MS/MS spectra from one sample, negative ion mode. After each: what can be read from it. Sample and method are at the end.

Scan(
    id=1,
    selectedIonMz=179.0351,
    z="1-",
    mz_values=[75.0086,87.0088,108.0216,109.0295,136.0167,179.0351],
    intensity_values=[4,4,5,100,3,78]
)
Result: Likely formula C9H8O4 ([M-H]-, ion C9H7O4-). Estimated probability 0.99. Collision energy 27.5.
Fragment ions: 179.0351 = C9H7O4- (precursor); 109.0295 = C6H5O2-; 75.0086 = C2H3O3-

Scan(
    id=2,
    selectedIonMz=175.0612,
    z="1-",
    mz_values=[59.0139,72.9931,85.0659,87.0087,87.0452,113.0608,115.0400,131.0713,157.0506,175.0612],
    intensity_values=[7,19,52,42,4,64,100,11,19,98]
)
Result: C7H12O5, seen as [M-H]-. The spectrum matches 2-Isopropylmalic acid, CC(C)C(O)(CC(=O)O)C(=O)O (MSI level 2). Isomers are not excluded. Belongs to Fatty Acyls. Collision energy 27.5.
Fragment ions: 175.0612 = C7H11O5- (precursor); 157.0506 = C7H9O4-; 131.0713 = C6H11O3-; 115.0400 = C5H7O3- (*C(O)(C(=O)O)C(C)C); 113.0608 = C6H9O2-; 85.0659 = C5H9O-; 59.0139 = C2H3O2- acetate or sugar cross-ring ion

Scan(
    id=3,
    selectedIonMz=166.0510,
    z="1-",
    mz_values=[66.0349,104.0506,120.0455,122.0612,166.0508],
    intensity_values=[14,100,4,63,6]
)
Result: Likely formula C8H9NO3 ([M-H]-, ion C8H8NO3-). Estimated probability 0.99. Collision energy 27.5.
Ranked candidates for C8H9NO3 [M-H]-: 8% O=C(O)C1c2cccn2CC1O (in silico); 8% Carbapenem biosynthesis intermediate 6, CC1C(=O)N2C(C(=O)O)=CCC12; 5% 4-(3-hydroxyprop-1-enyl)-1H-pyrrole-2-carboxylic acid, O=C(O)c1cc(C=CCO)c[nH]1; 79% none of these
Fragment ions: 166.0508 = C8H8NO3- (precursor); 122.0612 = C7H8NO-; 104.0506 = C7H6N-; 66.0349 = C4H4N-

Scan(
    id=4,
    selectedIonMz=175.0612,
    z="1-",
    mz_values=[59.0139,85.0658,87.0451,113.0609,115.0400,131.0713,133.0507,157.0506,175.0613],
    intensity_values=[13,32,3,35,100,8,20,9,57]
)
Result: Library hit: 2-Isopropylmalic acid; C7H12O5; [M-H]-; CC(C)C(O)(CC(=O)O)C(=O)O. Belongs to Lipids and lipid-like molecules > Fatty Acyls. Collision energy 27.5.
Fragment ions: 175.0613 = C7H11O5- (precursor); 157.0506 = C7H9O4-; 131.0713 = C6H11O3-; 115.0400 = C5H7O3- (*C(O)(C(=O)O)C(C)C); 113.0609 = C6H9O2-; 85.0658 = C5H9O-; 59.0139 = C2H3O2- acetate or sugar cross-ring ion

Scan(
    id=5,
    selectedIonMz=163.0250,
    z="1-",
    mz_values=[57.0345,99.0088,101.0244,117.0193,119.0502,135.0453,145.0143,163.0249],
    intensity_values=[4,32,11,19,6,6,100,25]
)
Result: Ion formula C5H7O6-; adduct and structure open. Estimated probability 1.00. Collision energy 27.5.
Fragment ions: 163.0249 = C5H7O6- (precursor); 145.0143 = C5H5O5-; 117.0193 = C4H5O4-; 101.0244 = C4H5O3-; 99.0088 = C4H3O3-

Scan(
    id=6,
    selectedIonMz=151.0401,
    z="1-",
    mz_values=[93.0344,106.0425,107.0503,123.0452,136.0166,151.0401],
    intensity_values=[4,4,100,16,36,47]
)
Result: Ion formula C8H7O3-; adduct and structure open. Estimated probability 1.00. Collision energy 27.5.
Fragment ions: 151.0401 = C8H7O3- (precursor); 136.0166 = C7H4O3-•; 123.0452 = C7H7O2-; 107.0503 = C7H7O-

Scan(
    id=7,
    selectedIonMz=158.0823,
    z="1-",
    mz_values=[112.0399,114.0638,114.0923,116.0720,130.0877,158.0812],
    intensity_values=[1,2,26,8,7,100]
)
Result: Likely formula C7H13NO3 ([M-H]-, ion C7H12NO3-). Likely class: Carboxylic acids and derivatives. Estimated probability 0.99. Collision energy 27.5.
Ranked candidates for C7H13NO3 [M-H]-: 19% 2-formamido-4-methylpentanoic acid, CC(C)CC(NC=O)C(=O)O; 10% 2-formamido-3-methylpentanoic acid, CCC(C)C(NC=O)C(=O)O; 9% 3-amino-5-methyl-2-oxohexanoic acid, CC(C)CC(N)C(=O)C(=O)O; 5% 2-[formyl(methyl)amino]pentanoic acid, CCCC(C(=O)O)N(C)C=O; 57% none of these
Fragment ions: 158.0812 = C7H12NO3- (precursor); 130.0877 = C6H12NO2-; 116.0720 = C5H10NO2-; 114.0923 = C6H12NO-; 112.0399 = C5H6NO2-

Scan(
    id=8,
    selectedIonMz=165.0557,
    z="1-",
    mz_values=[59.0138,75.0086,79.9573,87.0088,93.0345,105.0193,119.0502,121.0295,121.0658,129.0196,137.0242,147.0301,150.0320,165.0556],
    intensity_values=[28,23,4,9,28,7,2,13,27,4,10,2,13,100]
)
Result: Ion formula C9H9O3-; adduct and structure open. Estimated probability 1.00. Collision energy 27.5.
Fragment ions: 165.0556 = C9H9O3- (precursor); 150.0320 = C8H6O3-•; 137.0242 = C7H5O3-; 121.0658 = C8H9O-; 121.0295 = C7H5O2-; 119.0502 = C8H7O-; 93.0345 = C6H5O-; 87.0088 = C3H3O3-; 75.0086 = C2H3O3-; 59.0138 = C2H3O2-

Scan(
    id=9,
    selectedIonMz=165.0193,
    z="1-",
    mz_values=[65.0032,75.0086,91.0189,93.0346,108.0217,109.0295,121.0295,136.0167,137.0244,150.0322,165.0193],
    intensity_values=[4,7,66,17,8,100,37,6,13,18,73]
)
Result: Likely formula C8H6O4 ([M-H]-, ion C8H5O4-). Estimated probability 1.00. Collision energy 27.5.
Ranked candidates for C8H6O4 [M-H]-: 35% Piperonylic Acid, O=C(O)c1ccc2c(c1)OCO2; 5% 4,5-dihydroxyphthalaldehyde, O=Cc1cc(O)c(O)cc1C=O; 3% 5-hydroxy-1,3-benzodioxin-4-one, O=C1OCOc2cccc(O)c21; 57% none of these
Fragment ions: 165.0193 = C8H5O4- (precursor); 137.0244 = C7H5O3-; 121.0295 = C7H5O2-; 109.0295 = C6H5O2-; 93.0346 = C6H5O-; 65.0032 = C4HO-

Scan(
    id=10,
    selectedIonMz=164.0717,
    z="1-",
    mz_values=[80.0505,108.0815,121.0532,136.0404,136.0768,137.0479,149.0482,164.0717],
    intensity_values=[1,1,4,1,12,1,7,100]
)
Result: Likely formula C9H11NO2 ([M-H]-, ion C9H10NO2-). Estimated probability 0.94. Collision energy 27.5.
Fragment ions: 164.0717 = C9H10NO2- (precursor); 149.0482 = C8H7NO2-•; 136.0768 = C8H10NO-; 136.0404 = C7H6NO2-; 121.0532 = C7H7NO-•; 108.0815 = C7H10N-; 80.0505 = C5H6N-

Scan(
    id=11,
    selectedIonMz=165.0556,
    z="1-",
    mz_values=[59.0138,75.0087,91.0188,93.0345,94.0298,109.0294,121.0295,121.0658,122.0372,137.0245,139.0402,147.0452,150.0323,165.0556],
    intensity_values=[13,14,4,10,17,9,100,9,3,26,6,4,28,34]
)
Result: Ion formula C9H9O3-; adduct and structure open. Estimated probability 1.00. Collision energy 27.5.
Fragment ions: 165.0556 = C9H9O3- (precursor); 150.0323 = C8H6O3-•; 147.0452 = C9H7O2-; 139.0402 = C7H7O3-; 137.0245 = C7H5O3-; 121.0658 = C8H9O-; 121.0295 = C7H5O2-; 109.0294 = C6H5O2-; 93.0345 = C6H5O-; 75.0087 = C2H3O3-; 59.0138 = C2H3O2-

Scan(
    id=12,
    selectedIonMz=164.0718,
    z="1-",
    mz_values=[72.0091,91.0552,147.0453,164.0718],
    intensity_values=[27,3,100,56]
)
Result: Best structure, with high confidence: Phenylalanine, NC(Cc1ccccc1)C(=O)O (C9H11NO2, [M-H]-). Likely class: Carboxylic acids and derivatives. Estimated probability 0.97. Collision energy 27.5.
Ranked candidates for C9H11NO2 [M-H]-: 97% Phenylalanine, NC(Cc1ccccc1)C(=O)O; 3% none of these
Fragment ions: 164.0718 = C9H10NO2- (precursor); 147.0453 = C9H7O2-; 72.0091 = C2H2NO2-

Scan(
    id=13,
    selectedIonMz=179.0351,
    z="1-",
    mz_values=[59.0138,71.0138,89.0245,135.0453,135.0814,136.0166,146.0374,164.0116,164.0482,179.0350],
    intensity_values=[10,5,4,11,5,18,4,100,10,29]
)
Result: Likely formula C9H8O4 ([M-H]-, ion C9H7O4-). Estimated probability 0.96. Collision energy 27.5.
Fragment ions: 179.0350 = C9H7O4- (precursor); 136.0166 = C7H4O3-•; 135.0453 = C8H7O2-; 71.0138 = C3H3O2-; 59.0138 = C2H3O2-

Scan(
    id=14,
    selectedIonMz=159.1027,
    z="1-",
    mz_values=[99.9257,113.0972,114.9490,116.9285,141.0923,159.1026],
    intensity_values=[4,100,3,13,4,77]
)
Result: Ion formula C8H15O3-; adduct and structure open. Estimated probability 1.00. Collision energy 27.5.
Fragment ions: 159.1026 = C8H15O3- (precursor); 113.0972 = C7H13O-

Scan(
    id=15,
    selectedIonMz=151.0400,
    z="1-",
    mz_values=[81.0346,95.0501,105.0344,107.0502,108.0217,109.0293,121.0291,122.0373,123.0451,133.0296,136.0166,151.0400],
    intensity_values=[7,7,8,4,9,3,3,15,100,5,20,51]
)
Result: Ion formula C8H7O3-; adduct and structure open. Estimated probability 1.00. Collision energy 27.5.
Fragment ions: 151.0400 = C8H7O3- (precursor); 136.0166 = C7H4O3-•; 133.0296 = C8H5O2-; 123.0451 = C7H7O2-; 122.0373 = C7H6O2-•; 105.0344 = C7H5O-; 95.0501 = C6H7O-; 81.0346 = C5H5O-

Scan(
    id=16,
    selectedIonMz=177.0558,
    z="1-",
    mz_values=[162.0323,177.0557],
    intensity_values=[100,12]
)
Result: Likely formula C10H10O3 ([M-H]-, ion C10H9O3-). Estimated probability 0.99. Collision energy 27.5.
Ranked candidates for C10H10O3 [M-H]-: 26% Coniferyl aldehyde, COc1cc(C=CC=O)ccc1O; 5% 6-hydroxy-5-methoxy-2,3-dihydroinden-1-one, COc1cc2c(cc1O)C(=O)CC2; 3% 3-(3-hydroxy-4-methoxyphenyl)prop-2-enal, COc1ccc(C=CC=O)cc1O; 3% 7-hydroxy-5-methoxy-2,3-dihydroinden-1-one, COc1cc(O)c2c(c1)CCC2=O; 63% none of these
Fragment ions: 177.0557 = C10H9O3- (precursor); 162.0323 = C9H6O3-•

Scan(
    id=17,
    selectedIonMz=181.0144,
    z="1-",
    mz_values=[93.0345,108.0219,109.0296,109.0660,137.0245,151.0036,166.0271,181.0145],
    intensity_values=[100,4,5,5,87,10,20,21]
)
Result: Likely formula C8H6O5 ([M-H]-, ion C8H5O5-). Estimated probability 0.98. Collision energy 27.5.
Ranked candidates for C8H6O5 [M-H]-: 22% 2-hydroxyisophthalic acid, O=C(O)c1cccc(C(=O)O)c1O; 19% 4-Hydroxyisophthalic acid, O=C(O)c1ccc(O)c(C(=O)O)c1; 15% 5-Hydroxyisophthalic acid, O=C(O)c1cc(O)cc(C(=O)O)c1; 13% 3-Hydroxyphthalic acid, O=C(O)c1cccc(O)c1C(=O)O; 7% 4-hydroxyphthalic acid, O=C(O)c1ccc(O)cc1C(=O)O; 24% none of these
Fragment ions: 181.0145 = C8H5O5- (precursor); 137.0245 = C7H5O3-; 109.0296 = C6H5O2-; 93.0345 = C6H5O-

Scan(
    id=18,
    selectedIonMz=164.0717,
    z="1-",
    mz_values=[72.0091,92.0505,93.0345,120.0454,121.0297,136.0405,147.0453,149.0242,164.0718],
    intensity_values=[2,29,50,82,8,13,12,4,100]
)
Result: Likely formula C9H11NO2 ([M-H]-, ion C9H10NO2-). Estimated probability 1.00. Collision energy 27.5.
Ranked candidates for C9H11NO2 [M-H]-: 20% Phenylalanine, NC(Cc1ccccc1)C(=O)O; 3% Methyl 2-amino-2-phenylacetate, COC(=O)C(N)c1ccccc1; 77% none of these
Fragment ions: 164.0718 = C9H10NO2- (precursor); 147.0453 = C9H7O2-; 136.0405 = C7H6NO2-; 121.0297 = C7H5O2-; 120.0454 = C7H6NO-; 93.0345 = C6H5O-; 92.0505 = C6H6N-

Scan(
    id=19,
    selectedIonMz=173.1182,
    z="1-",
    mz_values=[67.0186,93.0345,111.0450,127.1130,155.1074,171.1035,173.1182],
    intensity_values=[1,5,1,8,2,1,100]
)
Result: Ion formula C9H17O3-; adduct and structure open. Estimated probability 1.00. Collision energy 27.5.
Fragment ions: 173.1182 = C9H17O3- (precursor); 155.1074 = C9H15O2-; 127.1130 = C8H15O-; 111.0450 = C6H7O2-; 93.0345 = C6H5O-; 67.0186 = C4H3O-

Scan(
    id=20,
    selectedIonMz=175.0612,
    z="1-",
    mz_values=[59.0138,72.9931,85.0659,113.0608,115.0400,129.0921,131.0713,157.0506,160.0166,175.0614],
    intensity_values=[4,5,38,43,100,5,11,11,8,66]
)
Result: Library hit: 2-Isopropylmalic acid; C7H12O5; [M-H]-; CC(C)C(O)(CC(=O)O)C(=O)O. (Lipids and lipid-like molecules > Fatty Acyls). Collision energy 27.5.
Fragment ions: 175.0614 = C7H11O5- (precursor); 157.0506 = C7H9O4-; 131.0713 = C6H11O3-; 115.0400 = C5H7O3- (*C(O)(C(=O)O)C(C)C); 113.0608 = C6H9O2-; 85.0659 = C5H9O-; 59.0138 = C2H3O2- acetate or sugar cross-ring ion

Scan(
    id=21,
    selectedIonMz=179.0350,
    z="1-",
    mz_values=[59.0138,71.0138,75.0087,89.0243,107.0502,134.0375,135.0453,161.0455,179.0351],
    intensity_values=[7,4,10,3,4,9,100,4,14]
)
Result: Likely formula C9H8O4 ([M-H]-, ion C9H7O4-). Likely class: Cinnamic acids and derivatives. Estimated probability 0.98. Collision energy 27.5.
Ranked candidates for C9H8O4 [M-H]-: 21% Caffeic acid, O=C(O)C=Cc1ccc(O)c(O)c1; 9% 2,5-Dihydroxycinnamic acid, O=C(O)C=Cc1cc(O)ccc1O; 6% 2,3-Dihydroxycinnamic acid, O=C(O)C=Cc1cccc(O)c1O; 5% 3,5-Dihydroxycinnamic acid, O=C(O)C=Cc1cc(O)cc(O)c1; 59% none of these
Fragment ions: 179.0351 = C9H7O4- (precursor); 135.0453 = C8H7O2-; 75.0087 = C2H3O3-; 71.0138 = C3H3O2-; 59.0138 = C2H3O2-

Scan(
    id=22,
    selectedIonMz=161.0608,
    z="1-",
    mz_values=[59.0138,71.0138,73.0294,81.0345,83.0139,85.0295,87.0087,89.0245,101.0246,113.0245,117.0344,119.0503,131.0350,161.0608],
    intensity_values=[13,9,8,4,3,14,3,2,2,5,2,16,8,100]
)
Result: Ion formula C10H9O2-; adduct and structure open. Estimated probability 1.00. Collision energy 27.5.
Fragment ions: 161.0608 = C10H9O2- (precursor); 119.0503 = C8H7O-; 117.0344 = C8H5O-; 85.0295 = C4H5O2-; 83.0139 = C4H3O2-; 81.0345 = C5H5O-; 73.0294 = C3H5O2-; 71.0138 = C3H3O2-; 59.0138 = C2H3O2-

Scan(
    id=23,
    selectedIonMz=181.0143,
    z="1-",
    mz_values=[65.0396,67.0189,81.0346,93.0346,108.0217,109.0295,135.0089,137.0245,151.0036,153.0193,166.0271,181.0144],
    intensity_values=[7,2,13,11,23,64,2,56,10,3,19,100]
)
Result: Likely formula C8H6O5 ([M-H]-, ion C8H5O5-). Estimated probability 0.82. Collision energy 27.5.
Fragment ions: 181.0144 = C8H5O5- (precursor); 153.0193 = C7H5O4-; 137.0245 = C7H5O3-; 109.0295 = C6H5O2-; 108.0217 = C6H4O2-•; 93.0346 = C6H5O-; 81.0346 = C5H5O-; 65.0396 = C5H5-

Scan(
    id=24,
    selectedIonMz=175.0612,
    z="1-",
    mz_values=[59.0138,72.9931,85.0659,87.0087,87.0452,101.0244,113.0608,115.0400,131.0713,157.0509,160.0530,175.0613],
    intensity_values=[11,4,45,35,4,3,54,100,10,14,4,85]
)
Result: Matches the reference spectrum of 2-Isopropylmalic acid. Formula C7H12O5, ion [M-H]-, structure CC(C)C(O)(CC(=O)O)C(=O)O. Isomers are not excluded. Class: Lipids and lipid-like molecules / Fatty Acyls. Collision energy 27.5.
Fragment ions: 175.0613 = C7H11O5- (precursor); 157.0509 = C7H9O4-; 131.0713 = C6H11O3-; 115.0400 = C5H7O3- (*C(O)(C(=O)O)C(C)C); 113.0608 = C6H9O2-; 85.0659 = C5H9O-; 59.0138 = C2H3O2- acetate or sugar cross-ring ion

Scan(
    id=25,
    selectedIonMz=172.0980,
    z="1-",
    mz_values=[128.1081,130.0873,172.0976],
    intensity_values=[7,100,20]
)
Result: Likely formula C8H15NO3 ([M-H]-, ion C8H14NO3-). Likely class: Carboxylic acids and derivatives. Estimated probability 1.00. Collision energy 27.5.
Ranked candidates for C8H15NO3 [M-H]-: 31% N-acetyl-l-leucine, CC(=O)NC(CC(C)C)C(=O)O; 7% N-Acetyl-allo-isoleucine, CCC(C)C(NC(C)=O)C(=O)O; 4% N-acetyl-d-norleucine, CCCCC(NC(C)=O)C(=O)O; 58% none of these
Fragment ions: 172.0976 = C8H14NO3- (precursor); 130.0873 = C6H12NO2-; 128.1081 = C7H14NO-

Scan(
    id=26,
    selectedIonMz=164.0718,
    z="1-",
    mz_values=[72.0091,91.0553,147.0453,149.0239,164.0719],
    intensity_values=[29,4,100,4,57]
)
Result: Best structure, with high confidence: Phenylalanine, NC(Cc1ccccc1)C(=O)O (C9H11NO2, [M-H]-). Likely class: Carboxylic acids and derivatives. Estimated probability 0.97. Collision energy 27.5.
Ranked candidates for C9H11NO2 [M-H]-: 97% Phenylalanine, NC(Cc1ccccc1)C(=O)O; 3% none of these
Fragment ions: 164.0719 = C9H10NO2- (precursor); 147.0453 = C9H7O2-; 72.0091 = C2H2NO2-

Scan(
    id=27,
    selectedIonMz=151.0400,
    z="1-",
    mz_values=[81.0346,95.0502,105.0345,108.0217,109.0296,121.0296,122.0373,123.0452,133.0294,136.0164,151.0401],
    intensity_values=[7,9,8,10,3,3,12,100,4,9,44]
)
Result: Ion formula C8H7O3-; adduct and structure open. Estimated probability 1.00. Collision energy 27.5.
Fragment ions: 151.0401 = C8H7O3- (precursor); 133.0294 = C8H5O2-; 123.0452 = C7H7O2-; 122.0373 = C7H6O2-•; 105.0345 = C7H5O-; 95.0502 = C6H7O-; 81.0346 = C5H5O-

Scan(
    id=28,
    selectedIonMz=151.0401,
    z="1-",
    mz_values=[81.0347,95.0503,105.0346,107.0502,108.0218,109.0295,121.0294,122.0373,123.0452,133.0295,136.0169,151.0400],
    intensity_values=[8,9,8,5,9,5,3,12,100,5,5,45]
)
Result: Ion formula C8H7O3-; adduct and structure open. Estimated probability 1.00. Collision energy 27.5.
Fragment ions: 151.0400 = C8H7O3- (precursor); 133.0295 = C8H5O2-; 123.0452 = C7H7O2-; 122.0373 = C7H6O2-•; 109.0295 = C6H5O2-; 107.0502 = C7H7O-; 105.0346 = C7H5O-; 95.0503 = C6H7O-; 81.0347 = C5H5O-

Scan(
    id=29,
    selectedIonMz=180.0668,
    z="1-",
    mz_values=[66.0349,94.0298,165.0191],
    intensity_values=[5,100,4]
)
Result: Ion formula C9H10NO3-; adduct and structure open. Estimated probability 0.98. Collision energy 27.5.
Fragment ions: 94.0298 = C5H4NO-; 66.0349 = C4H4N-

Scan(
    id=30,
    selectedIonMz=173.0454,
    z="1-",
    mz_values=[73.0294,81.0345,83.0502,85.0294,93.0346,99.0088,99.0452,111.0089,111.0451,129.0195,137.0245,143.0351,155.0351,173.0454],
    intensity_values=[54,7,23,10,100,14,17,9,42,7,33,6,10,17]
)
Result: Ion formula C7H9O5-; adduct and structure open. Estimated probability 1.00. Collision energy 27.5.
Fragment ions: 173.0454 = C7H9O5- (precursor); 155.0351 = C7H7O4-; 143.0351 = C6H7O4-; 137.0245 = C7H5O3-; 129.0195 = C5H5O4-; 111.0451 = C6H7O2-; 111.0089 = C5H3O3-; 99.0452 = C5H7O2-; 99.0088 = C4H3O3-; 93.0346 = C6H5O-; 85.0294 = C4H5O2-; 83.0502 = C5H7O-; 81.0345 = C5H5O-; 73.0294 = C3H5O2-

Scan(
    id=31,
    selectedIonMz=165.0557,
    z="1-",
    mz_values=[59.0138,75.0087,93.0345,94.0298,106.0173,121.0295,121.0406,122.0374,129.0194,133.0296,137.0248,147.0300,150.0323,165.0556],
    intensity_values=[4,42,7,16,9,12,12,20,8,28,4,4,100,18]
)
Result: Ion formula C9H9O3-; adduct and structure open. Likely class: Phenols. Estimated probability 1.00. Collision energy 27.5.
Fragment ions: 165.0556 = C9H9O3- (precursor); 150.0323 = C8H6O3-•; 133.0296 = C8H5O2-; 122.0374 = C7H6O2-•; 121.0295 = C7H5O2-; 93.0345 = C6H5O-; 75.0087 = C2H3O3-

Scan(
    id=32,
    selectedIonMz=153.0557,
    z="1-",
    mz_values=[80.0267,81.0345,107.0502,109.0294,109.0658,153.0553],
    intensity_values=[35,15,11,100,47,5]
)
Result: Ion formula C8H9O3-; adduct and structure open. Estimated probability 1.00. Collision energy 27.5.
Fragment ions: 153.0553 = C8H9O3- (precursor); 109.0658 = C7H9O-; 109.0294 = C6H5O2-; 107.0502 = C7H7O-; 81.0345 = C5H5O-; 80.0267 = C5H4O-•

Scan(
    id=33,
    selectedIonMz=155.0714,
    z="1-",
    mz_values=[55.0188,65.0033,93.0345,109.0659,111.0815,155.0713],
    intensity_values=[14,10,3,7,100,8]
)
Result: Ion formula C8H11O3-; adduct and structure open. Estimated probability 1.00. Collision energy 27.5.
Fragment ions: 155.0713 = C8H11O3- (precursor); 111.0815 = C7H11O-; 109.0659 = C7H9O-; 65.0033 = C4HO-; 55.0188 = C3H3O-

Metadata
Species named by the depositors: Coptis chinensis
Mass spectrometer: Q Exactive
Dataset: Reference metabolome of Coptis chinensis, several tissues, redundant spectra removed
